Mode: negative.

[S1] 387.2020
59.0138: 1000 (C2H3O2-), 387.2011: 587 (C19H31O8- (precursor)), 141.0176: 295, 87.0087: 236 (C3H3O3-), 117.1569: 178
Identity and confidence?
The ion is C19H31O8-. (p = 0.93). RT 15.6 min. Energy setting: 30.

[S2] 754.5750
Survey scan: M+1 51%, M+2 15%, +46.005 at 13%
279.2327: 1000 (C18H31O2-), 754.5764: 168 (C43H81NO7P- (precursor)), 307.2638: 110 (C20H35O2-), 492.3468: 91 (C25H51NO6P-), 281.2484: 79 (C18H33O2-), 280.2363: 62, 474.3351: 47 (C25H49NO5P-), 293.2492: 30
Which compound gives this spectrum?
Ion C43H81NO7P-, likely [M-H]- of C43H82NO7P; structure open. Likely class: Glycerophospholipids. (p = 0.99). RT 15.7 min. Energy setting: 30.

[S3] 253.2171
253.2171: 1000 (C16H29O2- (precursor)), 209.1544: 666 (C13H21O2- (C3H8 lost)), 171.1046: 128, 184.8355: 118, 173.1754: 101, 76.9152: 100, 62.0248: 99
Annotation?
The ion is C16H29O2-. (p = 0.99). RT 15.6 min. Energy setting: 30.

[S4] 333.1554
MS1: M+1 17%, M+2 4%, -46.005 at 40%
59.0137: 1000 (C2H3O2-), 333.1543: 410 (C15H25O8- (precursor)), 87.0087: 396 (C3H3O3-), 57.0346: 326 (C3H5O-), 97.0659: 273 (C6H9O-), 91.9824: 208, 113.0612: 206 (C6H9O2-), 87.0262: 202, 185.0457: 182 (C8H9O5-)
What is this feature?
The ion is C15H25O8-. (p = 0.98). RT 15.6 min. Energy setting: 30.

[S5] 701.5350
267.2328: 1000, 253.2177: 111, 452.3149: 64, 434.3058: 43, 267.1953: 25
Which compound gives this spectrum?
Unknown. RT 15.6 min. Energy setting: 30.

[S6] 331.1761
59.0138: 1000 (C2H3O2-), 271.1199: 150, 87.0087: 124 (C3H3O3-), 331.1796: 122 (C16H27O7- (precursor)), 139.0775: 94, 123.9721: 65, 230.0349: 54
Identity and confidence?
The ion is C16H27O7-. (p = 0.98). RT 15.6 min. Energy setting: 30.

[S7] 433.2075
59.0137: 1000 (C2H3O2-), 244.9764: 392, 97.0662: 296 (C6H9O-), 87.0090: 245 (C3H3O3-), 415.7074: 219, 229.0171: 195, 191.0569: 159 (C7H11O6-)
Annotation?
The ion is C20H33O10-. Another ion of the same compound would help confirm this. (p = 0.93). RT 15.7 min. Energy setting: 30.

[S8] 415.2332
59.0138: 1000 (C2H3O2-), 87.0086: 367 (C3H3O3-), 415.2331: 199 (C21H35O8- (precursor)), 85.9197: 165, 185.0847: 142
What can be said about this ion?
The ion is C21H35O8-. (p = 0.93). RT 15.6 min. Energy setting: 30.

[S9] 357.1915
59.0139: 1000 (C2H3O2-), 357.1889: 358 (C18H29O7- (precursor)), 143.0714: 322 (C7H11O3-), 70.9132: 258, 97.0664: 247 (C6H9O-), 87.0089: 239 (C3H3O3-), 62.9911: 219, 76.9333: 217, 127.9538: 211
Identity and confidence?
The ion is C18H29O7-. (p = 0.99). RT 15.6 min. Energy setting: 30.

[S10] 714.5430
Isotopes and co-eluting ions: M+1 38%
267.2328: 1000 (C17H31O2-), 281.2489: 608 (C18H33O2-), 269.2496: 157 (C17H33O2-), 714.5444: 154 (C40H77NO7P- (precursor)), 464.3170: 114, 446.3046: 52 (C23H45NO5P-), 253.2182: 38, 268.2369: 35, 178.8895: 34, 450.2982: 31
What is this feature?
Ion C40H77NO7P-, likely [M-H]- of C40H78NO7P; structure open. Likely class: Glycerophospholipids. (p = 0.99). RT 15.6 min. Energy setting: 30.

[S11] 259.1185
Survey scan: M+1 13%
259.1195: 1000 (C12H19O6- (precursor)), 87.0087: 919 (C3H3O3-), 59.0137: 847 (C2H3O2-), 99.0452: 200 (C5H7O2-), 120.8653: 152, 57.0347: 142 (C3H5O-), 181.8064: 129, 102.9636: 124
What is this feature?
The ion is C12H19O6-. May be an in-source fragment. (p = 1.00). RT 15.6 min. Energy setting: 30.

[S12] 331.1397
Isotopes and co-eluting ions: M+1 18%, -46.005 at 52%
59.0138: 1000 (C2H3O2-), 271.1195: 212 (C13H19O6- (C2H4O2 lost)), 87.0087: 176 (C3H3O3-), 239.0553: 87, 164.9601: 75
Annotation?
The ion is C15H23O8-. (p = 0.99). RT 15.6 min. Energy setting: 30.

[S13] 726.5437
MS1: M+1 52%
267.2328: 1000 (C17H31O2-), 281.2484: 909 (C18H33O2-), 280.2366: 198, 279.2322: 192 (C18H31O2-), 268.2368: 121, 478.3307: 104 (C24H49NO6P-), 307.2647: 101 (C20H35O2-), 293.2483: 91 (C19H33O2-), 464.3135: 82 (C23H47NO6P-), 282.2530: 61
What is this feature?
Ion C41H77NO7P-, likely [M-H]- of C41H78NO7P; structure open. Likely class: Glycerophospholipids. (p = 0.99). RT 15.6 min. Energy setting: 30.

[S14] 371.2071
59.0139: 1000 (C2H3O2-), 87.0086: 300 (C3H3O3-), 353.2721: 249, 268.2812: 190, 89.9283: 176
What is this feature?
The ion is C19H31O7-. (p = 0.99). RT 15.6 min. Energy setting: 30.

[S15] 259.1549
87.0085: 1000 (C3H3O3-), 59.0138: 668 (C2H3O2-), 259.1559: 505 (C13H23O5- (precursor)), 99.0450: 354 (C5H7O2-), 97.0659: 216 (C6H9O-), 73.0297: 137 (C3H5O2-)
Which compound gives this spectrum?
The ion is C13H23O5-. (p = 1.00). RT 15.6 min. Energy setting: 30.

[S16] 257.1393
257.1398: 1000 (C13H21O5- (precursor)), 87.0091: 670 (C3H3O3-), 153.0928: 655 (C9H13O2-), 197.0811: 571 (C10H13O4- (C3H8O lost)), 57.0344: 506 (C3H5O-), 66.0661: 393, 133.0428: 385, 73.0293: 384 (C3H5O2-), 59.0140: 350 (C2H3O2-)
Best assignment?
The ion is C13H21O5-. (p = 1.00). RT 15.6 min. Energy setting: 30.

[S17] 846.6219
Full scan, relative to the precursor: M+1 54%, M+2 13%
773.6094: 1000, 295.2640: 517 (C19H35O2-), 269.2484: 468 (C17H33O2-), 168.0432: 353 (C4H11NO4P-), 270.2519: 302, 296.2675: 298, 774.6117: 95, 281.2493: 59 (C18H33O2-), 283.2661: 52, 772.5884: 36
What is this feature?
Fragments are those of a phosphatidylcholine. Mass fits PC 17:0_19:1, C44H86NO8P, as [M+CH3COO]-. RT 15.6 min. Energy setting: 30.

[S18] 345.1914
59.0138: 1000 (C2H3O2-), 87.0089: 331 (C3H3O3-), 113.0606: 210 (C6H9O2-), 57.0344: 141 (C3H5O-), 181.2209: 117
What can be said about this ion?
The ion is C17H29O7-. (p = 0.98). RT 15.7 min. Energy setting: 30.

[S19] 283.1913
83.0502: 1000 (C5H7O-), 59.0137: 771 (C2H3O2-), 201.0266: 684, 99.0447: 679 (C5H7O2-)
What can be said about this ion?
The ion is C16H27O4-. (p = 0.97). RT 15.6 min. Energy setting: 30.

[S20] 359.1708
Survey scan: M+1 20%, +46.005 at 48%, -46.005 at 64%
59.0138: 1000 (C2H3O2-), 87.0088: 218 (C3H3O3-), 99.0453: 154 (C5H7O2-), 57.0347: 146 (C3H5O-), 302.2540: 127, 351.9171: 117, 230.1010: 116, 83.0230: 110
Best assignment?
The ion is C17H27O8-. (p = 0.99). RT 15.6 min. Energy setting: 30.

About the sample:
Mass spectrometer: Thermo Orbitrap ID-X Tribrid
Method: negative mode lipidomics, C18
Run type: pooled QC
Sample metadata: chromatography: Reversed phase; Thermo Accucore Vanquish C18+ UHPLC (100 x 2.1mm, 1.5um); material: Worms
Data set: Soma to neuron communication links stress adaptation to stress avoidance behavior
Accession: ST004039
